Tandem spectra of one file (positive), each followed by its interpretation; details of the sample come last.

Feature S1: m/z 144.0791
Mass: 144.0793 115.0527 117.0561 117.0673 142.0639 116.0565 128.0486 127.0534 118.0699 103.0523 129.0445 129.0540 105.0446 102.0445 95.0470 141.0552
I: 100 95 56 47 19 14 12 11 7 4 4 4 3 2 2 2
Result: The ion is C10H10N+. Likely class: Indoles and derivatives. Retention 149 s.
Peak assignments: 144.0793 C10H10N+ (precursor) | 128.0486 C9H6N+ (loss of CH4) | 127.0534 C10H7+ (loss of NH3) | 117.0673 C9H9+ (loss of HCN) | 115.0527 C9H7+ (loss of CH3N) | 103.0523 C8H7+ (loss of C2H3N)

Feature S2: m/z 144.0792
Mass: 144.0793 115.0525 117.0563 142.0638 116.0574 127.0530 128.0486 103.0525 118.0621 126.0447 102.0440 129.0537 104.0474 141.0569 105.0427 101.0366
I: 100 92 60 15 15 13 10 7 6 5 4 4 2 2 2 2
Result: The ion is C10H10N+. Likely class: Indoles and derivatives. Retention 153 s.
Peak assignments: 144.0793 C10H10N+ (precursor) | 128.0486 C9H6N+ (loss of CH4) | 127.0530 C10H7+ (loss of NH3) | 115.0525 C9H7+ (loss of CH3N) | 103.0525 C8H7+ (loss of C2H3N)

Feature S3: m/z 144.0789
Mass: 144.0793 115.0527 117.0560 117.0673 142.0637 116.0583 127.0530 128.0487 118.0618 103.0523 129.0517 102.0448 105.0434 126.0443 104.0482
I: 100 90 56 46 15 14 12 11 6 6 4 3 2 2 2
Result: The ion is C10H10N+. Retention 155 s.
Peak assignments: 144.0793 C10H10N+ (precursor) | 128.0487 C9H6N+ (loss of CH4) | 127.0530 C10H7+ (loss of NH3) | 117.0673 C9H9+ (loss of HCN) | 115.0527 C9H7+ (loss of CH3N) | 103.0523 C8H7+ (loss of C2H3N)

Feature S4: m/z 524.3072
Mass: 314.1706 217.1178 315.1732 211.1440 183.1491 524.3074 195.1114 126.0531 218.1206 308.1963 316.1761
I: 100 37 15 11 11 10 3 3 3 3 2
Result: Ion C25H42N5O7+, likely [M+H]+ of C25H41N5O7; structure open. Likely class: Polypeptides. Retention 219 s.
Peak assignments: 524.3074 C25H42N5O7+ (precursor) | 183.1491 C10H19N2O+
Chance of each structure for C25H41N5O7 [M+H]+: CCC(C)C(NC(=O)C1CCCN1)C(=O)N1CCCC1C(=O)N1CCCC1C(=O)NC(C(=O)O)C(C)O (in silico): 16% | CC(C)CC(NC(=O)C1CCCN1)C(=O)N1CCCC1C(=O)N1CCCC1C(=O)NC(C(=O)O)C(C)O (in silico): 8% | not listed: 76%

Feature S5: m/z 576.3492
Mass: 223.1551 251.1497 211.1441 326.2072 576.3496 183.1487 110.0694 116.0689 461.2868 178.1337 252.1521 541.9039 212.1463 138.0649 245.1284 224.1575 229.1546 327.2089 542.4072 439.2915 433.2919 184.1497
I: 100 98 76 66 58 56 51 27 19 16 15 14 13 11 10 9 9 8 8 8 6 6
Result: Ion C28H46N7O6+, likely [M+H]+ of C28H45N7O6; structure open. Likely class: Polypeptides. Retention 275 s.
Peak assignments: 576.3496 C28H46N7O6+ (precursor) | 183.1487 C10H19N2O+ | 138.0649 C6H8N3O+ | 116.0689 C5H10NO2+ | 110.0694 C5H8N3+
Chance of each structure for C28H45N7O6 [M+H]+: CC(C)CC(NC(=O)C1CCCN1C(=O)C(CC(C)C)NC(=O)C(N)Cc1cnc[nH]1)C(=O)N1CCCC1C(=O)O: 13% | CCC(C)C(NC(=O)C1CCCN1C(=O)C(NC(=O)C(N)Cc1cnc[nH]1)C(C)CC)C(=O)N1CCCC1C(=O)O (in silico): 4% | CCC(C)C(NC(=O)C(N)Cc1cnc[nH]1)C(=O)N1CCCC1C(=O)NC(CC(C)C)C(=O)N1CCCC1C(=O)O (in silico): 3% | not listed: 80%

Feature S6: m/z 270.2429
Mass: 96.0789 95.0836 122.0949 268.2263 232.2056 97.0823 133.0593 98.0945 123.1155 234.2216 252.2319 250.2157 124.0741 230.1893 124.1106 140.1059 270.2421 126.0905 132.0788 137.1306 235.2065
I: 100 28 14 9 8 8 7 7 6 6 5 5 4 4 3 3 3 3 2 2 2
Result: Ion C16H32NO2+, likely [M+H]+ of C16H31NO2; structure open. Retention 388 s.
Peak assignments: 270.2421 C16H32NO2+ (precursor) | 252.2319 C16H30NO+ (loss of H2O) | 234.2216 C16H28N+ (loss of 2 H2O) | 124.0741 C7H10NO+ | 123.1155 C9H15+ | 122.0949 C8H12N+ | 98.0945 C6H12N+ | 96.0789 C6H10N+ | 95.0836 C7H11+

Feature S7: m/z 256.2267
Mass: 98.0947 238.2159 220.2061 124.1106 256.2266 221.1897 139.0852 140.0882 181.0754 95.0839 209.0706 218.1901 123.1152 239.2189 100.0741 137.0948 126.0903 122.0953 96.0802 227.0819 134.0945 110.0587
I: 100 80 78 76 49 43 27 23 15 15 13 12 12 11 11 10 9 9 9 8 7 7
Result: Ion C15H30NO2+, likely [M+H]+ of C15H29NO2; structure open. Retention 397 s.
Peak assignments: 256.2266 C15H30NO2+ (precursor) | 238.2159 C15H28NO+ (loss of H2O) | 221.1897 C15H25O+ (loss of H2O + NH3) | 220.2061 C15H26N+ (loss of 2 H2O) | 137.0948 C9H13O+ | 134.0945 C9H12N+ | 126.0903 C7H12NO+ | 124.1106 C8H14N+ | 123.1152 C9H15+ | 122.0953 C8H12N+ | 110.0587 C6H8NO+ | 100.0741 C5H10NO+ | 98.0947 C6H12N+ | 96.0802 C6H10N+ | 95.0839 C7H11+

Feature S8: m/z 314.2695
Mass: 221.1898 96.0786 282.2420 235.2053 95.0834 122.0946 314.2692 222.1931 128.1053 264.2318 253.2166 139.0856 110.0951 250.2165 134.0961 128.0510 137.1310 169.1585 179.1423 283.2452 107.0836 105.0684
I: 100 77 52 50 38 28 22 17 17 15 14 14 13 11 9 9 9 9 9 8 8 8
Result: Ion C18H36NO3+, likely [M+H]+ of C18H35NO3; structure open. Retention 460 s.
Peak assignments: 314.2692 C18H36NO3+ (precursor) | 282.2420 C17H32NO2+ (loss of CH4O) | 264.2318 C17H30NO+ (loss of CH6O2) | 253.2166 C16H29O2+ (loss of C2H7NO) | 250.2165 C16H28NO+ (loss of C2H8O2) | 235.2053 C16H27O+ (loss of C2H9NO2) | 221.1898 C15H25O+ (loss of C3H11NO2) | 169.1585 C11H21O+ | 137.1310 C10H17+ | 134.0961 C9H12N+ | 128.1053 C7H14NO+ | 122.0946 C8H12N+ | 110.0951 C7H12N+ | 107.0836 C8H11+ | 105.0684 C8H9+ | 96.0786 C6H10N+ | 95.0834 C7H11+

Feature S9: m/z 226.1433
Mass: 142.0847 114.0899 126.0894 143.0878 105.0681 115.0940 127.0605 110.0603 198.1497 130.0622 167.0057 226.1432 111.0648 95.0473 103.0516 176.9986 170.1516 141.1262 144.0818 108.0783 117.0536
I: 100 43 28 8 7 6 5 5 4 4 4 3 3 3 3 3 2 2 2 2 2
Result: The ion is C12H20NO3+. Retention 553 s.
Peak assignments: 226.1432 C12H20NO3+ (precursor) | 142.0847 C7H12NO2+ (loss of C5H8O) | 126.0894 C7H12NO+ | 114.0899 C6H12NO+ | 110.0603 C6H8NO+ | 105.0681 C8H9+

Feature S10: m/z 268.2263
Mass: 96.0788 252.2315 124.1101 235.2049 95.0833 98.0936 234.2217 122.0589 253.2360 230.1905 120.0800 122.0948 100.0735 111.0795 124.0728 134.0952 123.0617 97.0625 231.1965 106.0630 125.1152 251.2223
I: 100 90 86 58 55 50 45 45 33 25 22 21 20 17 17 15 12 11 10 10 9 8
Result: The ion is C16H30NO2+. Retention 575 s.
Peak assignments: 134.0952 C9H12N+ | 124.1101 C8H14N+ | 124.0728 C7H10NO+ | 122.0948 C8H12N+ | 122.0589 C7H8NO+ | 120.0800 C8H10N+ | 111.0795 C7H11O+ | 106.0630 C7H8N+ | 100.0735 C5H10NO+ | 98.0936 C6H12N+ | 97.0625 C6H9O+ | 96.0788 C6H10N+ | 95.0833 C7H11+

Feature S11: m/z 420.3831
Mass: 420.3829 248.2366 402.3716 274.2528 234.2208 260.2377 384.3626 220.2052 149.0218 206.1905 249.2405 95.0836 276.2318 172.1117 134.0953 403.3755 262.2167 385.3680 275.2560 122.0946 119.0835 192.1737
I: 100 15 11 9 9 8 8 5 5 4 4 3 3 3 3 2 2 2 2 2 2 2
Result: Tentative composition C27H50NO2+. Retention 678 s.
Peak assignments: 420.3829 C27H50NO2+ (precursor) | 402.3716 C27H48NO+ (loss of H2O) | 384.3626 C27H46N+ (loss of 2 H2O) | 276.2318 C18H30NO+ | 274.2528 C19H32N+ | 262.2167 C17H28NO+ | 260.2377 C18H30N+ | 248.2366 C17H30N+ | 234.2208 C16H28N+ | 220.2052 C15H26N+ | 206.1905 C14H24N+ | 192.1737 C13H22N+ | 172.1117 C12H14N+ | 134.0953 C9H12N+ | 122.0946 C8H12N+ | 119.0835 C9H11+ | 95.0836 C7H11+
Chance of each structure for C27H46O2 [M+NH4]+: 7alpha-Hydroxycholesterol, CC(C)CCCC(C)C1CCC2C3C(O)C=C4CC(O)CCC4(C)C3CCC12C: 7% | 25-Hydroxycholesterol, CC(CCCC(C)(C)O)C1CCC2C3CC=C4CC(O)CCC4(C)C3CCC12C: 3% | not listed: 90%

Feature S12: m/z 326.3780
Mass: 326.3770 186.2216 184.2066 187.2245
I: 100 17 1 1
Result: Didecyl-dimethylammonium, CCCCCCCCCC[N+](C)(C)CCCCCCCCCC or a close isomer (C22H48N, [M]+). Likely class: Organonitrogen compounds. Retention 709 s.
Peak assignments: 326.3770 C22H48N+ (precursor) | 186.2216 C12H28N+
Chance of each structure for C22H48N [M]+: Didecyl-dimethylammonium, CCCCCCCCCC[N+](C)(C)CCCCCCCCCC: 96% | not listed: 4%

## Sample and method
Source: Xenorhabdus
Mass spectrometer: impact
Preparation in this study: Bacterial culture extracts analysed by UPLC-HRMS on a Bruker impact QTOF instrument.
Project: Xenorhabdus Photorhabdus GoetheUni
